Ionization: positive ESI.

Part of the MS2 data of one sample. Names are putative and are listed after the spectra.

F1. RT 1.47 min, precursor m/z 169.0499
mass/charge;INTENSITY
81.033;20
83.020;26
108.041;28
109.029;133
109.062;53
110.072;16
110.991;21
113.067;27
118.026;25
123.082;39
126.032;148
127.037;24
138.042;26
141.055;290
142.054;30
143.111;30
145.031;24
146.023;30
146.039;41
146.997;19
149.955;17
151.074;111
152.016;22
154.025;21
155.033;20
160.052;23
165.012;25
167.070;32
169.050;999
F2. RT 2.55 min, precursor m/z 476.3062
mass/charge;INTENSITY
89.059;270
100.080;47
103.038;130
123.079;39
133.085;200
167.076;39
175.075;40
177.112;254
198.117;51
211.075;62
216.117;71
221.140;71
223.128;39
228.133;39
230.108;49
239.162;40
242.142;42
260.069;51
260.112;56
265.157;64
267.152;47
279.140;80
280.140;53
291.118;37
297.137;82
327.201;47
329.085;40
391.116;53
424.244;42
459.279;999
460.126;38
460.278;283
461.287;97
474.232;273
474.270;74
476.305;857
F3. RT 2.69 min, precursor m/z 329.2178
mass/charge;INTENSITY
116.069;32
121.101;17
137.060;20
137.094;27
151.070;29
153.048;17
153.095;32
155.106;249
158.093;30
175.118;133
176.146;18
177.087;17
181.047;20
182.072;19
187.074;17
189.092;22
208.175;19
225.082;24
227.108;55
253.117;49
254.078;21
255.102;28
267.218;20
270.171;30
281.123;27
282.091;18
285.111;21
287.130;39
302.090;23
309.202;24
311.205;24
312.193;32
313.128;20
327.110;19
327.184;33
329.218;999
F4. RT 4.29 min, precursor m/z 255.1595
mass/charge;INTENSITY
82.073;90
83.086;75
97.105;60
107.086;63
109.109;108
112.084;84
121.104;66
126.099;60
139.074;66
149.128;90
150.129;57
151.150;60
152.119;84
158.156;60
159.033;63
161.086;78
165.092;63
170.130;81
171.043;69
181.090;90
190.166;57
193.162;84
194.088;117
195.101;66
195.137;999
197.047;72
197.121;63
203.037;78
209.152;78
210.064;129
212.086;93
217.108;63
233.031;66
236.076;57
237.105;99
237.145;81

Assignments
F1 (169.0499): Likely formula C8H8O4 ([M+H]+, ion C8H9O4+).
Chance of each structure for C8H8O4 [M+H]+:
- 2,6-Dimethoxyquinone, COC1=CC(=O)C=C(OC)C1=O (10%)
- 5-Hydroxyvanillin, COc1cc(C=O)cc(O)c1O (7%)
- 3-methoxy-5-methylcyclohex-5-ene-1,2,4-trione, COC1C(=O)C(=O)C=C(C)C1=O (6%)
- not listed (77%)
Annotated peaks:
- 169.050: precursor
- 155.033: C7H7O4+ (CH2 lost)
- 141.055: C7H9O3+ (CO lost)
- 126.032: C6H6O3+•
- 109.029: C6H5O2+ (C2H4O2 lost)
- 81.033: C5H5O+ (C3H4O3 lost)
F2 (476.3062): Best structure, with high confidence: decaethylene glycol, OCCOCCOCCOCCOCCOCCOCCOCCOCCOCCO (C20H42O11, [M+NH4]+).
Chance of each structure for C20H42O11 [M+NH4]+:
- decaethylene glycol, OCCOCCOCCOCCOCCOCCOCCOCCOCCOCCO (100%)
- not listed (0%)
Annotated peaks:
- 476.305: precursor
- 459.279: C20H43O11+ (NH3 lost)
- 327.201: C14H31O8+ (piece *OCCOCCOCCOCCOCCOCCOCCO)
- 260.112: C11H18NO6+
- 211.075: C14H11O2+
- 175.075: C11H11O2+
- 133.085: C6H13O3+ (piece *CCOCCOCCO)
- 89.059: C4H9O2+ (piece *CCOCCO)
F3 (329.2178): Ion formula C15H29N4O4+; adduct and structure open.
Annotated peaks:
- 329.218: precursor
- 267.218: C14H27N4O+ (CH2O3 lost)
- 177.087: C6H13N2O4+
- 175.118: C6H15N4O2+
- 158.093: C6H12N3O2+
- 155.106: C9H15O2+
- 137.094: C7H11N3+•
- 137.060: C8H9O2+
- 121.101: C9H13+
F4 (255.1595): Ion formula C14H23O4+; adduct and structure open.
Annotated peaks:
- 195.137: C12H19O2+ (C2H4O2 lost)
- 195.101: C11H15O3+ (C3H8O lost)
- 83.086: C6H11+
